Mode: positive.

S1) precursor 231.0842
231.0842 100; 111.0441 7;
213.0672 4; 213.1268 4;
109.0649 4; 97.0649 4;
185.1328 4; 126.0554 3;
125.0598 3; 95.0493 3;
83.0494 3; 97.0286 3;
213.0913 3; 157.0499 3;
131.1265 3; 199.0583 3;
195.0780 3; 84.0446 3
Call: The ion is C8H16NaO6+. Eluted at 61 s.
Assigned peaks: 83.0494: C5H7O+ (loss of C3H9NaO5); 95.0493: C6H7O+ (loss of C2H9NaO5); 97.0286: C5H5O2+ (loss of C3H11NaO4); 97.0649: C6H9O+ (loss of C2H7NaO5); 109.0649: C7H9O+ (loss of CH7NaO5); 111.0441: C6H7O2+ (loss of C2H9NaO4); 125.0598: C7H9O2+ (loss of CH7NaO4); 157.0499: C7H9O4+ (loss of CH7NaO2); 199.0583: C7H12NaO5+ (loss of CH4O); 231.0842: precursor

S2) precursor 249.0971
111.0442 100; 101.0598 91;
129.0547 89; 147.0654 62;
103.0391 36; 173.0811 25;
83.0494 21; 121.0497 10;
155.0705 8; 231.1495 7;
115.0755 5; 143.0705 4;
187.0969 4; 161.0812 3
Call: C10H17O7+; most likely C10H16O7 as [M+H]+. No structure assigned. Eluted at 222 s.
Ranked candidates for C10H16O7 [M+H]+: 6-[2-(carboxymethoxy)ethoxy]-6-oxohexanoic acid, O=C(O)CCCCC(=O)OCCOCC(=O)O (in silico) (18%); not listed (82%)
Assigned peaks: 83.0494: C5H7O+ (loss of C5H10O6); 101.0598: C5H9O2+ (loss of C5H8O5); 103.0391: C4H7O3+ (loss of C6H10O4); 111.0442: C6H7O2+ (loss of C4H10O5); 115.0755: C6H11O2+ (loss of C4H6O5); 121.0497: C4H9O4+ (loss of C6H8O3); 129.0547: C6H9O3+ (loss of C4H8O4); 147.0654: C6H11O4+ (loss of C4H6O3); 155.0705: C8H11O3+ (loss of C2H6O4); 173.0811: C8H13O4+ (loss of C2H4O3)

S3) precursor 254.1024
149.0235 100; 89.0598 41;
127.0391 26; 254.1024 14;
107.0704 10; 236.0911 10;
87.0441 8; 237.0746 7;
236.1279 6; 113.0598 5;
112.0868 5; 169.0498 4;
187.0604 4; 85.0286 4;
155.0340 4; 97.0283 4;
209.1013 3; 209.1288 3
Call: The ion is C12H16NO5+. Eluted at 96 s.
Ranked candidates for C12H12O5 [M+NH4]+: O=C1OCCOCCOC(=O)c2ccccc21 (23%); not listed (77%)
Assigned peaks: 87.0441: C4H7O2+ (loss of C8H9NO3); 89.0598: C4H9O2+ (loss of C8H7NO3); 107.0704: C4H11O3+ (loss of C8H5NO2); 113.0598: C6H9O2+ (loss of C6H7NO3); 127.0391: C6H7O3+ (loss of C6H9NO2); 149.0235: C8H5O3+ (loss of C4H11NO2); 169.0498: C8H9O4+ (loss of C4H7NO); 187.0604: C8H11O5+ (loss of C4H5N); 236.0911: C12H14NO4+ (loss of H2O); 254.1024: precursor

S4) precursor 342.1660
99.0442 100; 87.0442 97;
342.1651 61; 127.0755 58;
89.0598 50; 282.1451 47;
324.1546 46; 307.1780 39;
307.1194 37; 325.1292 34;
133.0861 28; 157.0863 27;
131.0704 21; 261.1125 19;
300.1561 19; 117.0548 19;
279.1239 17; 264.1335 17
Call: Tentative composition C15H24N3O6+. Eluted at 247 s.
Assigned peaks: 87.0442: C4H7O2+; 89.0598: C4H9O2+; 99.0442: C5H7O2+; 117.0548: C5H9O3+; 127.0755: C7H11O2+; 131.0704: C6H11O3+; 133.0861: C6H13O3+; 157.0863: C8H13O3+ (loss of C7H11N3O3); 264.1335: C13H18N3O3+ (loss of C2H6O3); 282.1451: C13H20N3O4+ (loss of C2H4O2); 300.1561: C13H22N3O5+ (loss of C2H2O); 324.1546: C15H22N3O5+ (loss of H2O); 342.1651: precursor

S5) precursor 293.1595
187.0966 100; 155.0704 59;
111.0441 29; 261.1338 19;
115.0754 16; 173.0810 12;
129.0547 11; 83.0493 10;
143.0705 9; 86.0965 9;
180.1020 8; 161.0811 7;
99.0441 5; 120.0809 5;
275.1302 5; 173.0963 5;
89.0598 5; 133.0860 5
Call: C13H25O7+; most likely C13H24O7 as [M+H]+. No structure assigned. Eluted at 312 s.
Assigned peaks: 83.0493: C5H7O+; 89.0598: C4H9O2+; 99.0441: C5H7O2+ (loss of C8H18O5); 111.0441: C6H7O2+ (loss of C7H18O5); 115.0754: C6H11O2+ (loss of C7H14O5); 129.0547: C6H9O3+ (loss of C7H16O4); 133.0860: C6H13O3+ (loss of C7H12O4); 143.0705: C7H11O3+ (loss of C6H14O4); 155.0704: C8H11O3+ (loss of C5H14O4); 161.0811: C7H13O4+ (loss of C6H12O3); 173.0810: C8H13O4+ (loss of C5H12O3); 173.0963: C12H13O+ (loss of CH12O6); 187.0966: C9H15O4+ (loss of C4H10O3); 261.1338: C12H21O6+ (loss of CH4O)

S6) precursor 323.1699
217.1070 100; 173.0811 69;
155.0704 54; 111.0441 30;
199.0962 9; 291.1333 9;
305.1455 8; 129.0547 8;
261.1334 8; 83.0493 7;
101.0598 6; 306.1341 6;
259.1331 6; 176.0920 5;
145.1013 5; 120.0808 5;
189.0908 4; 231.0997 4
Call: The ion is C14H27O8+. Eluted at 254 s.
Assigned peaks: 83.0493: C5H7O+; 101.0598: C5H9O2+; 111.0441: C6H7O2+; 129.0547: C6H9O3+ (loss of C8H18O5); 145.1013: C11H13+ (loss of C3H14O8); 155.0704: C8H11O3+ (loss of C6H16O5); 173.0811: C8H13O4+ (loss of C6H14O4); 189.0908: C12H13O2+ (loss of C2H14O6); 217.1070: C10H17O5+ (loss of C4H10O3); 261.1334: C12H21O6+ (loss of C2H6O2)

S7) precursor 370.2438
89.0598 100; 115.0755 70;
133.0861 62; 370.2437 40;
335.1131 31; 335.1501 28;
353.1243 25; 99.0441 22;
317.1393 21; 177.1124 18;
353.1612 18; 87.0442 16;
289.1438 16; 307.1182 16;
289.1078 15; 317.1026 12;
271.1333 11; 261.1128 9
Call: C16H36NO8+; most likely C16H32O8 as [M+NH4]+. No structure assigned. Eluted at 263 s.
Assigned peaks: 87.0442: C4H7O2+; 89.0598: C4H9O2+; 99.0441: C5H7O2+; 115.0755: C6H11O2+; 133.0861: C6H13O3+; 177.1124: C8H17O4+ (loss of C8H19NO4); 370.2437: precursor

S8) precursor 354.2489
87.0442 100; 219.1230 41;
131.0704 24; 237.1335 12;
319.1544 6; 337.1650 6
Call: C16H36NO7+; most likely C16H32O7 as [M+NH4]+. No structure assigned. Eluted at 339 s.
Assigned peaks: 87.0442: C4H7O2+; 131.0704: C6H11O3+; 237.1335: C10H21O6+ (loss of C6H15NO)

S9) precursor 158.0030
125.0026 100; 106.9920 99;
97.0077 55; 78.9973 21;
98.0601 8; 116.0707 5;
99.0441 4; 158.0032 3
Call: Not annotated. Eluted at 72 s.

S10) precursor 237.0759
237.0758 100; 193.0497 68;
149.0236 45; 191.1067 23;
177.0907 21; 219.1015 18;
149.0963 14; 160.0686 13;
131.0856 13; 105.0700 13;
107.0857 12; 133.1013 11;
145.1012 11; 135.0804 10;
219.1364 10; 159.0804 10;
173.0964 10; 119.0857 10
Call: The ion is C12H13O5+. Eluted at 306 s.
Assigned peaks: 105.0700: C8H9+ (loss of C4H4O5); 107.0857: C8H11+ (loss of C4H2O5); 119.0857: C9H11+ (loss of C3H2O5); 131.0856: C10H11+ (loss of C2H2O5); 135.0804: C9H11O+ (loss of C3H2O4); 149.0236: C8H5O3+ (loss of C4H8O2); 149.0963: C10H13O+ (loss of C2O4); 159.0804: C11H11O+ (loss of CH2O4); 193.0497: C10H9O4+ (loss of C2H4O); 237.0758: precursor

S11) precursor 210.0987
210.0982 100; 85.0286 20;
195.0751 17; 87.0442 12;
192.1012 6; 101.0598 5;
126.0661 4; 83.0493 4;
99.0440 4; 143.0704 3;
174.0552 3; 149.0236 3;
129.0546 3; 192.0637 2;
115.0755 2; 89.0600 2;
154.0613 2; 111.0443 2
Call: C8H12N5O2+; most likely C8H11N5O2 as [M+H]+. No structure assigned. Eluted at 100 s.
Assigned peaks: 83.0493: C5H7O+ (loss of C3H5N5O); 85.0286: C4H5O2+ (loss of C4H7N5); 87.0442: C4H7O2+ (loss of C4H5N5); 99.0440: C5H7O2+ (loss of C3H5N5); 101.0598: C5H9O2+ (loss of C3H3N5); 126.0661: C5H8N3O+ (loss of C3H4N2O); 154.0613: C6H8N3O2+ (loss of C2H4N2); 192.0637: C8H8N4O2+•; 195.0751: C7H9N5O2+•; 210.0982: precursor

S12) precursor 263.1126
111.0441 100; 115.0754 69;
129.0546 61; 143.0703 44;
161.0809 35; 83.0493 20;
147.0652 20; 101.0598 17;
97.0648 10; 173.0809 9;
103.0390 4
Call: The ion is C11H19O7+. Eluted at 301 s.
Assigned peaks: 83.0493: C5H7O+ (loss of C6H12O6); 97.0648: C6H9O+ (loss of C5H10O6); 101.0598: C5H9O2+ (loss of C6H10O5); 103.0390: C4H7O3+ (loss of C7H12O4); 111.0441: C6H7O2+ (loss of C5H12O5); 115.0754: C6H11O2+ (loss of C5H8O5); 129.0546: C6H9O3+ (loss of C5H10O4); 143.0703: C7H11O3+ (loss of C4H8O4); 147.0652: C6H11O4+ (loss of C5H8O3); 161.0809: C7H13O4+ (loss of C4H6O3); 173.0809: C8H13O4+ (loss of C3H6O3)

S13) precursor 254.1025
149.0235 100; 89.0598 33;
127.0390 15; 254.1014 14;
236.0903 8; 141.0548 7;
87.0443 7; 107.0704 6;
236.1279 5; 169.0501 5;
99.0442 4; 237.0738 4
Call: The ion is C12H16NO5+. Eluted at 74 s.
Ranked candidates for C12H12O5 [M+NH4]+: O=C1OCCOCCOC(=O)c2ccccc21 (23%); not listed (77%)
Assigned peaks: 87.0443: C4H7O2+ (loss of C8H9NO3); 89.0598: C4H9O2+ (loss of C8H7NO3); 99.0442: C5H7O2+ (loss of C7H9NO3); 107.0704: C4H11O3+ (loss of C8H5NO2); 127.0390: C6H7O3+ (loss of C6H9NO2); 141.0548: C7H9O3+ (loss of C5H7NO2); 149.0235: C8H5O3+ (loss of C4H11NO2); 169.0501: C8H9O4+ (loss of C4H7NO); 254.1014: precursor

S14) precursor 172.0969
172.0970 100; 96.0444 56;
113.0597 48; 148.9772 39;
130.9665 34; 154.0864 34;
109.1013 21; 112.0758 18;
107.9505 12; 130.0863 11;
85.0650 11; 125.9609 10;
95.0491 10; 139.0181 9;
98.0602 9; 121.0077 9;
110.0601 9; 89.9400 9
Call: The ion is C8H14NO3+. Eluted at 83 s.
Assigned peaks: 85.0650: C5H9O+ (loss of C3H5NO2); 95.0491: C6H7O+ (loss of C2H7NO2); 96.0444: C5H6NO+ (loss of C3H8O2); 98.0602: C5H8NO+ (loss of C3H6O2); 110.0601: C6H8NO+ (loss of C2H6O2); 112.0758: C6H10NO+ (loss of C2H4O2); 113.0597: C6H9O2+ (loss of C2H5NO); 130.0863: C6H12NO2+ (loss of C2H2O); 154.0864: C8H12NO2+ (loss of H2O); 172.0970: precursor

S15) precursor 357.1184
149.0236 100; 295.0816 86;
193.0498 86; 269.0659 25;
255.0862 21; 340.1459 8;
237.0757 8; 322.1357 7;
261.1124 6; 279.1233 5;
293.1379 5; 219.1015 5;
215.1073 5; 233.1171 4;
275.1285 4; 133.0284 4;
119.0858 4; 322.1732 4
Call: C16H21O9+; most likely C16H20O9 as [M+H]+. No structure assigned. Class: Benzene and substituted derivatives. Eluted at 331 s.
Assigned peaks: 119.0858: C9H11+; 133.0284: C8H5O2+; 149.0236: C8H5O3+; 193.0498: C10H9O4+ (loss of C6H12O5); 215.1073: C14H15O2+ (loss of C2H6O7); 219.1015: C13H15O3+ (loss of C3H6O6); 233.1171: C14H17O3+ (loss of C2H4O6); 237.0757: C12H13O5+ (loss of C4H8O4); 255.0862: C12H15O6+ (loss of C4H6O3); 261.1124: C15H17O4+ (loss of CH4O5); 269.0659: C12H13O7+ (loss of C4H8O2); 279.1233: C15H19O5+ (loss of CH2O4); 295.0816: C14H15O7+ (loss of C2H6O2)

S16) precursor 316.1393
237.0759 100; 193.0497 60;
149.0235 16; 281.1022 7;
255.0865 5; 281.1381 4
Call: C14H22NO7+; most likely C14H18O7 as [M+NH4]+. No structure assigned. Class: Benzene and substituted derivatives. Eluted at 305 s.
Ranked candidates for C14H18O7 [M+NH4]+: O=C(OCCO)c1ccc(C(=O)OCCOCCO)cc1 (18%); 4-[2-[2-(2-hydroxyethoxy)ethoxy]ethoxycarbonyl]benzoic acid, O=C(O)c1ccc(C(=O)OCCOCCOCCO)cc1 (14%); not listed (68%)
Assigned peaks: 149.0235: C8H5O3+ (loss of C6H17NO4); 237.0759: C12H13O5+ (loss of C2H9NO2); 255.0865: C12H15O6+ (loss of C2H7NO); 281.1022: C14H17O6+ (loss of H2O + NH3)

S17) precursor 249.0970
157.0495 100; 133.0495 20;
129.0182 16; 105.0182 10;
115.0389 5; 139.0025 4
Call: C10H17O7+; most likely C10H16O7 as [M+H]+. No structure assigned. Class: Carboxylic acids and derivatives. Eluted at 274 s.
Ranked candidates for C10H16O7 [M+H]+: 5-ethoxy-3-ethoxycarbonyl-3-hydroxy-5-oxopentanoic acid, CCOC(=O)CC(O)(CC(=O)O)C(=O)OCC (19%); CCOC(=O)CC(O)(CC(=O)OCC)C(=O)O (16%); not listed (65%)
Assigned peaks: 105.0182: C3H5O4+ (loss of C7H12O3); 115.0389: C5H7O3+ (loss of C5H10O4); 129.0182: C5H5O4+ (loss of C5H12O3); 133.0495: C5H9O4+ (loss of C5H8O3); 157.0495: C7H9O4+ (loss of C3H8O3)

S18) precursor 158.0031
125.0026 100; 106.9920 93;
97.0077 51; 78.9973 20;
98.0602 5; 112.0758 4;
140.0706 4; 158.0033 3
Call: Not annotated. Eluted at 60 s.

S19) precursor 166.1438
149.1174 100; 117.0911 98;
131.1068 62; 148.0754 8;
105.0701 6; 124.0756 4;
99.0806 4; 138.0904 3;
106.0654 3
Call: C7H20NO3+; most likely C7H16O3 as [M+NH4]+. No structure assigned. Eluted at 196 s.
Assigned peaks: 117.0911: C6H13O2+ (loss of CH7NO); 131.1068: C7H15O2+ (loss of H2O + NH3); 149.1174: C7H17O3+ (loss of NH3)

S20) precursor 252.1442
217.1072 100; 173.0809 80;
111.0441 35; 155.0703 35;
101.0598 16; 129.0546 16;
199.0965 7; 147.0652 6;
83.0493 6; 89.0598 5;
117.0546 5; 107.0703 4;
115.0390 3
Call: The ion is C10H22NO6+. Eluted at 199 s.
Assigned peaks: 83.0493: C5H7O+ (loss of C5H15NO5); 89.0598: C4H9O2+ (loss of C6H13NO4); 101.0598: C5H9O2+ (loss of C5H13NO4); 107.0703: C4H11O3+ (loss of C6H11NO3); 111.0441: C6H7O2+ (loss of C4H15NO4); 117.0546: C5H9O3+ (loss of C5H13NO3); 129.0546: C6H9O3+ (loss of C4H13NO3); 147.0652: C6H11O4+ (loss of C4H11NO2); 155.0703: C8H11O3+ (loss of C2H11NO3); 173.0809: C8H13O4+ (loss of C2H9NO2); 199.0965: C10H15O4+ (loss of 2 H2O + NH3); 217.1072: C10H17O5+ (loss of H2O + NH3)

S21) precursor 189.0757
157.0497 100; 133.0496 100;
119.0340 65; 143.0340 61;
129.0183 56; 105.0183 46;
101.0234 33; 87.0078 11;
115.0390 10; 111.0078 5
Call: The ion is C8H13O5+. Class: Keto acids and derivatives. Eluted at 353 s.
Ranked candidates for C8H12O5 [M+H]+: 1-O-ethyl 5-O-methyl 3-oxopentanedioate, CCOC(=O)CC(=O)CC(=O)OC (23%); 1-O-ethyl 3-O-methyl 2-acetylpropanedioate, CCOC(=O)C(C(C)=O)C(=O)OC (10%); not listed (67%)
Assigned peaks: 87.0078: C3H3O3+ (loss of C5H10O2); 101.0234: C4H5O3+ (loss of C4H8O2); 105.0183: C3H5O4+ (loss of C5H8O); 111.0078: C5H3O3+ (loss of C3H10O2); 115.0390: C5H7O3+ (loss of C3H6O2); 119.0340: C4H7O4+ (loss of C4H6O); 129.0183: C5H5O4+ (loss of C3H8O); 133.0496: C5H9O4+ (loss of C3H4O); 143.0340: C6H7O4+ (loss of C2H6O); 157.0497: C7H9O4+ (loss of CH4O)

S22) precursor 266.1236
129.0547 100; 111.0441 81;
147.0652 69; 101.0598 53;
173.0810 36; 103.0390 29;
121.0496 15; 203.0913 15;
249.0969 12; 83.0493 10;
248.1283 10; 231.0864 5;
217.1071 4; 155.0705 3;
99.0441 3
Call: C10H20NO7+; most likely C10H16O7 as [M+NH4]+. No structure assigned. Eluted at 210 s.
Ranked candidates for C10H16O7 [M+NH4]+: 6-[2-(carboxymethoxy)ethoxy]-6-oxohexanoic acid, O=C(O)CCCCC(=O)OCCOCC(=O)O (in silico) (17%); not listed (83%)
Assigned peaks: 83.0493: C5H7O+ (loss of C5H13NO6); 101.0598: C5H9O2+ (loss of C5H11NO5); 103.0390: C4H7O3+ (loss of C6H13NO4); 111.0441: C6H7O2+ (loss of C4H13NO5); 121.0496: C4H9O4+ (loss of C6H11NO3); 129.0547: C6H9O3+ (loss of C4H11NO4); 147.0652: C6H11O4+ (loss of C4H9NO3); 173.0810: C8H13O4+ (loss of C2H7NO3); 203.0913: C9H15O5+ (loss of CH5NO2); 231.0864: C10H15O6+ (loss of H2O + NH3); 249.0969: C10H17O7+ (loss of NH3)

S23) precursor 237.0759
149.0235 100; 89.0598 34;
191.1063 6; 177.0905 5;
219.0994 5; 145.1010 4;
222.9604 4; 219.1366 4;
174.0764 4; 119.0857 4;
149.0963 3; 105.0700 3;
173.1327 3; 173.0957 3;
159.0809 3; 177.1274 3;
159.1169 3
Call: The ion is C12H13O5+. Eluted at 52 s.
Assigned peaks: 89.0598: C4H9O2+ (loss of C8H4O3); 149.0235: C8H5O3+ (loss of C4H8O2)

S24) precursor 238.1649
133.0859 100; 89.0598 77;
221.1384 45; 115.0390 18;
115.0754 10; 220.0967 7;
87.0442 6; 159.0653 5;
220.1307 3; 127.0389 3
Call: The ion is C10H24NO5+. Class: Organooxygen compounds. Eluted at 186 s.
Assigned peaks: 87.0442: C4H7O2+ (loss of C6H17NO3); 89.0598: C4H9O2+ (loss of C6H15NO3); 115.0390: C5H7O3+ (loss of C5H17NO2); 115.0754: C6H11O2+ (loss of C4H13NO3); 133.0859: C6H13O3+ (loss of C4H11NO2); 221.1384: C10H21O5+ (loss of NH3)

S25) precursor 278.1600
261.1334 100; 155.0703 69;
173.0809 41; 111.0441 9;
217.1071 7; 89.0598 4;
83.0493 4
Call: The ion is C12H24NO6+. Eluted at 307 s.
Assigned peaks: 89.0598: C4H9O2+ (loss of C8H15NO4); 111.0441: C6H7O2+ (loss of C6H17NO4); 173.0809: C8H13O4+ (loss of C4H11NO2); 217.1071: C10H17O5+ (loss of C2H7NO); 261.1334: C12H21O6+ (loss of NH3)

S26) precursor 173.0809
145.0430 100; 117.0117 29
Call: No confident match or formula. Eluted at 115 s.

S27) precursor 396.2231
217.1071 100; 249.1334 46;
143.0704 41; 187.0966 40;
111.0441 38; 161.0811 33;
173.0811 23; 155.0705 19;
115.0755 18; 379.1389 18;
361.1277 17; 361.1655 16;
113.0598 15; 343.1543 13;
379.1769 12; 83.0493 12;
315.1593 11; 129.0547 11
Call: C17H34NO9+; most likely C17H30O9 as [M+NH4]+. No structure assigned. Eluted at 322 s.
Assigned peaks: 83.0493: C5H7O+; 111.0441: C6H7O2+; 113.0598: C6H9O2+; 115.0755: C6H11O2+; 129.0547: C6H9O3+; 143.0704: C7H11O3+; 155.0705: C8H11O3+; 161.0811: C7H13O4+; 173.0811: C8H13O4+; 187.0966: C9H15O4+; 217.1071: C10H17O5+ (loss of C7H17NO4); 249.1334: C11H21O6+ (loss of C6H13NO3)

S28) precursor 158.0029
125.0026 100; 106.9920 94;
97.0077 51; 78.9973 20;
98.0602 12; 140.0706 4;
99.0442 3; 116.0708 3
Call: Unknown. Eluted at 84 s.

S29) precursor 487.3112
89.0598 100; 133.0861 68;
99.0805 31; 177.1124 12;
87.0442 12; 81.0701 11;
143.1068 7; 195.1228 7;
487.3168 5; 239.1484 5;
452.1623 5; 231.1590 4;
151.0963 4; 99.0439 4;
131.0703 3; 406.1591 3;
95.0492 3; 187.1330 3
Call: C22H47O11+; most likely C22H46O11 as [M+H]+. No structure assigned. Class: Organooxygen compounds. Eluted at 308 s.
Assigned peaks: 81.0701: C6H9+; 87.0442: C4H7O2+; 89.0598: C4H9O2+; 99.0805: C6H11O+; 133.0861: C6H13O3+; 143.1068: C8H15O2+; 177.1124: C8H17O4+; 195.1228: C8H19O5+; 231.1590: C12H23O4+; 239.1484: C10H23O6+; 487.3168: precursor

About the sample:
Source given for the study: environmental samples
Acquired on: Q Exactive
Study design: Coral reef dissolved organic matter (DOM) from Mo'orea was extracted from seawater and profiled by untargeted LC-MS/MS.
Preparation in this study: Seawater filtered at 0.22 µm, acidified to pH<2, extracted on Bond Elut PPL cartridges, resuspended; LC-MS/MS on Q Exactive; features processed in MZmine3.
Setting: coral reef, Mo'orea
Method: Q Exactive LC-MS/MS, PPL extract
Material: seawater DOM (PPL extract)
Project: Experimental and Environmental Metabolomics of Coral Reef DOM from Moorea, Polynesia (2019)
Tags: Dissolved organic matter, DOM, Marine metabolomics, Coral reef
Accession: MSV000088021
